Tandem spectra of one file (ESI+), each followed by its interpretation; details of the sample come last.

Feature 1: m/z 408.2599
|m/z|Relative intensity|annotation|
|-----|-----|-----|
|217.1072|999|C10H17O5+ (C9H21NO3 lost)|
|111.0441|679|C6H7O2+|
|125.0962|632|C8H13O+|
|157.1225|465|C9H17O2+|
|155.0704|423|C8H11O3+|
|329.1961|381|C17H29O6+ (C2H9NO2 lost)|
|97.1013|381|C7H13+|
|173.0809|379|C8H13O4+|
|359.2071|326|C18H31O7+ (CH7NO lost)|
|129.0547|293|C6H9O3+|
|161.0810|274|C7H13O4+|
|187.0966|254|C9H15O4+|
|143.0704|222|C7H11O3+|
|101.0598|166|C5H9O2+|
Which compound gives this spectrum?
C19H38NO8+; most likely C19H34O8 as [M+NH4]+. No structure assigned. Class: Fatty Acyls. Confidence 0.99. tR 541 s.

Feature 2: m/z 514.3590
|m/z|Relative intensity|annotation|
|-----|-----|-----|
|283.1755|999|C12H27O7+|
|89.0599|864|C4H9O2+|
|133.0861|635|C6H13O3+|
|497.2025|551||
|155.0705|435|C8H11O3+|
|177.1124|399|C8H17O4+|
|193.0498|341|C10H9O4+|
|409.1500|229||
|99.0441|217|C5H7O2+|
|87.0443|188|C4H7O2+|
|281.1016|167||
|295.1759|160|C13H27O7+|
|237.0760|148|C12H13O5+|
|149.0237|105|C8H5O3+|
What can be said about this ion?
C24H52NO10+; most likely C24H48O10 as [M+NH4]+. No structure assigned. Confidence 0.96. tR 523 s.

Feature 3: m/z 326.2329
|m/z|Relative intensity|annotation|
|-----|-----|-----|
|294.2067|999|C17H28NO3+ (CH4O lost)|
|149.1327|602|C11H17+ (C7H15NO4 lost)|
|266.2117|349|C16H28NO2+ (C2H4O2 lost)|
|184.1698|321||
|326.2330|281|precursor|
|167.1432|222|C11H19O+ (C7H13NO3 lost)|
|93.0700|82|C7H9+|
|107.0857|74|C8H11+|
|111.0441|63||
|97.0649|60|C6H9O+|
|121.1014|57|C9H13+|
|81.0702|49|C6H9+|
|276.1957|47||
|250.2162|43||
Which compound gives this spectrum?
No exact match. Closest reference: FA 11:1 amide of valine ([M+H]+ 284.2220), shifted by +42.0106 (+C2H2O). 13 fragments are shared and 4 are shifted. That gives C18H31NO4 ([M+H]+). Treat the relationship as a lead only. tR 494 s.

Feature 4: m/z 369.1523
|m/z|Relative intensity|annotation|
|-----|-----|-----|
|369.1523|999|precursor|
|183.0629|279|C7H12NaO4+ (C9H14O4 lost)|
|187.0968|112|C9H15O4+ (C7H11NaO4 lost)|
|209.0791|80|C9H14NaO4+ (C7H12O4 lost)|
|155.0705|44|C8H11O3+|
|99.0440|14|C5H7O2+|
|95.0855|14|C7H11+|
|126.0914|12||
|111.0440|12|C6H7O2+|
|175.1118|11|C12H15O+ (C4H11NaO7 lost)|
|159.1165|10||
|99.0800|10||
|97.0646|9||
|109.0645|9||
What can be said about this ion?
C16H26NaO8+; most likely C16H26O8 as [M+Na]+. No structure assigned. Confidence 0.96. tR 521 s.
Ranked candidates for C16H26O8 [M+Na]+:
  COC(=O)CCCCC(=O)OCCOC(=O)CCCCC(=O)OC (in silico), p=0.14
  COC(=O)CCCCC(=O)COCOC(=O)CCCCC(=O)OC, p=0.06
  something else, p=0.80

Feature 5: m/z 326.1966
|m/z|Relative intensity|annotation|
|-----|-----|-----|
|87.0442|999|C4H7O2+|
|209.0810|636|C11H13O4+ (C6H15NO lost)|
|149.0599|545|C9H9O2+ (C8H19NO3 lost)|
|123.0441|497|C7H7O2+|
|105.0336|485|C7H5O+|
|83.0858|105|C6H11+|
|156.1019|42|C8H14NO2+ (C9H14O3 lost)|
|147.0444|39||
|81.0700|37||
|186.1492|36||
|101.0962|35||
|154.1230|30||
|291.1951|29||
|95.0857|24||
Which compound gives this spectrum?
Best ion formula, uncertain: C17H28NO5+. Confidence 0.87. tR 593 s.

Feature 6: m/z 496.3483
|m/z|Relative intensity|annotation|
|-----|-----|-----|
|87.0442|999|C4H7O2+|
|219.1230|770|C10H19O5+|
|496.3487|465|precursor|
|261.1336|444|C12H21O6+|
|89.0599|380|C4H9O2+|
|237.1335|326|C10H21O6+|
|279.1443|317|C12H23O7+|
|131.0704|221|C6H11O3+|
|379.2334|137|C18H35O8+ (C6H15NO lost)|
|133.0861|132|C6H13O3+|
|177.1122|107|C8H17O4+|
|129.0548|90|C6H9O3+|
|175.0968|77|C8H15O4+|
|83.0858|61|C6H11+|
What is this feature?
C24H50NO9+; most likely C24H46O9 as [M+NH4]+. No structure assigned. Confidence 0.92. tR 550 s.

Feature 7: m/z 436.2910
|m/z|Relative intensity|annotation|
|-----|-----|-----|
|217.1071|999|C10H17O5+|
|135.1169|794|C10H15+|
|249.1333|525|C11H21O6+ (C10H21NO2 lost)|
|187.0967|409|C9H15O4+|
|161.0811|368|C7H13O4+|
|153.1275|349|C10H17O+|
|143.0705|316|C7H11O3+|
|111.0441|280|C6H7O2+|
|107.0857|277|C8H11+|
|171.1382|261|C10H19O2+|
|93.0700|233|C7H9+|
|173.0810|209|C8H13O4+|
|95.0856|180|C7H11+|
|97.0649|179|C6H9O+|
What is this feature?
C21H42NO8+; most likely C21H38O8 as [M+NH4]+. No structure assigned. Confidence 0.96. tR 600 s.

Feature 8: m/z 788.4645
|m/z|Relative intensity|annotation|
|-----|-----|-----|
|99.0442|999|C5H7O2+|
|89.0599|173|C4H9O2+|
|133.0861|171|C6H13O3+|
|143.0704|54|C7H11O3+|
|87.0444|34||
|99.0806|25||
|231.1229|23||
Identity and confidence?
C36H70NO17+; most likely C36H66O17 as [M+NH4]+. No structure assigned. Confidence 0.95. tR 522 s.

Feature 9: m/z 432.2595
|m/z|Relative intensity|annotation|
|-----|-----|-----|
|187.0966|999|C9H15O4+|
|149.0963|760|C10H13O+|
|167.1068|442|C10H15O2+|
|211.1330|441|C12H19O3+|
|155.0704|305|C8H11O3+|
|107.0856|204|C8H11+|
|111.0443|160|C6H7O2+|
|193.1221|159|C12H17O2+|
|121.1014|154|C9H13+|
|109.0647|114|C7H9O+|
|217.1074|92|C10H17O5+|
|142.1229|83||
|115.0753|79|C6H11O2+|
|131.0855|75|C10H11+|
Annotation?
C21H38NO8+; most likely C21H34O8 as [M+NH4]+. No structure assigned. Confidence 1.00. tR 565 s.

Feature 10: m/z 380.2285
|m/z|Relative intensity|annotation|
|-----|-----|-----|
|156.1022|999|C8H14NO2+|
|159.1018|429|C8H15O3+|
|187.0967|420|C9H15O4+ (C8H19NO4 lost)|
|155.0704|218|C8H11O3+|
|128.0707|136||
|111.0442|120|C6H7O2+|
|115.0755|78|C6H11O2+|
|143.0703|67|C7H11O3+|
|169.0473|61||
|87.0442|53|C4H7O2+|
|275.1125|53||
|161.0809|49|C7H13O4+|
|129.0547|49|C6H9O3+|
|103.0391|47|C4H7O3+|
What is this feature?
Ion formula C17H34NO8+; adduct and structure open. Confidence 0.98. tR 564 s.

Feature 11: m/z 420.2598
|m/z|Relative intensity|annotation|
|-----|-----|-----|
|143.1069|999|C8H15O2+|
|187.0965|887|C9H15O4+|
|113.0599|880|C6H9O2+|
|185.1173|808|C10H17O3+|
|155.0703|500|C8H11O3+|
|125.0962|382|C8H13O+|
|111.0444|300|C6H7O2+|
|215.1280|293|C11H19O4+|
|143.0710|259|C7H11O3+|
|199.1326|255|C11H19O3+|
|107.0857|252|C8H11+|
|161.0808|249|C7H13O4+|
|95.0855|242|C7H11+|
|115.0754|219|C6H11O2+|
Identity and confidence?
Ion formula C20H38NO8+; adduct and structure open. Confidence 0.97. tR 573 s.

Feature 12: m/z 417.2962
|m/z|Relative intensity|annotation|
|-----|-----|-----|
|156.1022|999|C8H14NO2+|
|212.1647|204|C12H22NO2+|
|272.1858|76|C14H26NO4+ (C7H15NO2 lost)|
|128.0707|66|C6H10NO2+|
|289.1419|48||
|169.1224|21||
|112.1125|20||
What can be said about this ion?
Ion formula C21H41N2O6+; adduct and structure open. Another ion of the same compound would help confirm this. Confidence 0.97. tR 615 s.

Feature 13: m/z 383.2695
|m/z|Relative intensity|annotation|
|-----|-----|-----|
|192.1384|999|C12H18NO+ (C12H17NO lost)|
|119.0493|266|C8H7O+|
Best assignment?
Ion formula C24H35N2O2+; adduct and structure open. Confidence 0.97. tR 484 s.

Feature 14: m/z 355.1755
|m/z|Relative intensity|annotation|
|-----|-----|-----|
|217.1073|999|C10H17O5+ (C8H10O2 lost)|
|155.0704|963|C8H11O3+|
|173.0812|761|C8H13O4+ (C10H14O3 lost)|
|121.0648|665|C8H9O+|
|111.0442|554|C6H7O2+|
|203.1068|268|C13H15O2+ (C5H12O5 lost)|
|83.0493|266|C5H7O+|
|231.1023|190||
|93.0700|186|C7H9+|
|355.1753|163|precursor|
|165.0549|160|C9H9O3+ (C9H18O4 lost)|
|129.0549|153|C6H9O3+|
|95.0492|140|C6H7O+|
|199.0973|122|C10H15O4+ (C8H12O3 lost)|
Identity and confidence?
C18H27O7+; most likely C18H26O7 as [M+H]+. No structure assigned. Confidence 0.97. tR 496 s.

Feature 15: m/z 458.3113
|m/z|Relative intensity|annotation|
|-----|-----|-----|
|117.0547|999|C5H9O3+|
|133.0649|145|C9H9O+|
|289.2165|134||
|245.1903|87|C17H25O+|
|165.0912|74|C10H13O2+|
|121.0648|66|C8H9O+|
|87.0441|66|C4H7O2+|
|147.0806|63|C10H11O+|
|423.2738|42|C24H39O6+ (H2O + NH3 lost)|
|135.0804|39||
|161.0963|38||
|161.0811|36||
|83.0858|35||
|139.0756|30||
Which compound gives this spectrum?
C24H44NO7+; most likely C24H40O7 as [M+NH4]+. No structure assigned. Confidence 0.96. tR 609 s.

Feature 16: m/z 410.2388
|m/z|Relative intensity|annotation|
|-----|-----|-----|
|173.0810|999|C8H13O4+|
|319.1391|840||
|103.0391|657|C4H7O3+|
|155.0704|650|C8H11O3+|
|265.1648|645|C12H25O6+ (C6H11NO3 lost)|
|87.0442|389|C4H7O2+|
|203.1279|340|C10H19O4+|
|217.1073|318|C10H17O5+ (C8H19NO4 lost)|
|131.1068|318|C7H15O2+|
|157.0862|235|C8H13O3+|
|229.1438|234|C12H21O4+ (C6H15NO5 lost)|
|111.0442|181|C6H7O2+|
|177.1123|120|C8H17O4+|
|89.0599|116|C4H9O2+|
Annotation?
C18H36NO9+; most likely C18H32O9 as [M+NH4]+. No structure assigned. Class: Carboxylic acids and derivatives. Confidence 0.99. tR 473 s.

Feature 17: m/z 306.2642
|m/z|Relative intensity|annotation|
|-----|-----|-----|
|161.1175|999|C8H17O3+ (C8H19NO lost)|
|87.0443|789|C4H7O2+|
|183.1745|567||
|306.2646|498|precursor|
|206.1182|156||
|91.0545|100|C7H7+|
|115.0752|93|C6H11O2+ (C10H25NO2 lost)|
|289.1819|92||
|113.0963|78|C7H13O+ (C9H23NO3 lost)|
|81.0703|72|C6H9+|
|186.1499|59||
|116.0792|58||
|83.0859|57|C6H11+|
|113.0599|56|C6H9O2+ (C10H27NO2 lost)|
Annotation?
Ion formula C16H36NO4+; adduct and structure open. Another ion of the same compound would help confirm this. Confidence 0.97. tR 581 s.

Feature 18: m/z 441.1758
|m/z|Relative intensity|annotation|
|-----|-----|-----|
|237.0761|999|C12H13O5+|
|187.0967|464|C9H15O4+|
|281.1023|461|C14H17O6+ (C7H12O4 lost)|
|193.0498|458|C10H9O4+|
|155.0705|360|C8H11O3+|
|409.1489|288|C20H25O9+ (CH4O lost)|
|149.0237|166|C8H5O3+|
|111.0442|136|C6H7O2+|
|115.0754|116|C6H11O2+|
|423.1655|107|C21H27O9+ (H2O lost)|
|99.0442|102|C5H7O2+|
|207.0649|95|C11H11O4+|
|129.0547|93|C6H9O3+|
|163.0390|62|C9H7O3+|
What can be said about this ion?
C21H29O10+; most likely C21H28O10 as [M+H]+. No structure assigned. Confidence 0.86. tR 485 s.

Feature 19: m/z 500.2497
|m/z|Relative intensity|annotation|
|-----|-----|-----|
|323.1491|999|C17H23O6+ (C7H15NO4 lost)|
|193.0496|758|C10H9O4+|
|451.1967|634|C23H31O9+ (CH7NO lost)|
|279.1230|304|C15H19O5+|
|255.0865|303|C12H15O6+|
|149.0235|256|C8H5O3+|
|111.0442|252|C6H7O2+|
|229.1435|219|C12H21O4+|
|217.0863|146|C13H13O3+|
|187.0966|138|C9H15O4+|
|155.0704|127|C8H11O3+|
|267.1595|117|C15H23O4+|
|143.0704|117|C7H11O3+|
|115.0755|110|C6H11O2+|
Annotation?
C24H38NO10+; most likely C24H34O10 as [M+NH4]+. No structure assigned. Confidence 0.98. tR 574 s.

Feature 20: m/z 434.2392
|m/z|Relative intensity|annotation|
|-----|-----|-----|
|151.0756|999|C9H11O2+|
|169.0862|993|C9H13O3+|
|249.1336|658|C11H21O6+ (C9H15NO3 lost)|
|217.1073|566|C10H17O5+|
|125.0598|415|C7H9O2+|
|187.0966|229|C9H15O4+|
|143.0703|211|C7H11O3+|
|161.0810|185|C7H13O4+|
|123.0807|164|C8H11O+|
|111.0442|143|C6H7O2+|
|105.0701|134|C8H9+|
|133.0650|103|C9H9O+|
|95.0854|100|C7H11+|
|173.0814|83|C8H13O4+|
Annotation?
C20H36NO9+; most likely C20H32O9 as [M+NH4]+. No structure assigned. Confidence 0.97. tR 470 s.

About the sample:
Source given for the study: environmental samples
Instrument: Q Exactive
Run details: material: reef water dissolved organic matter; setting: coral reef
Title: Moorea2021 Diel PearlJam Recharge
Tags: Coral reefs, DOM
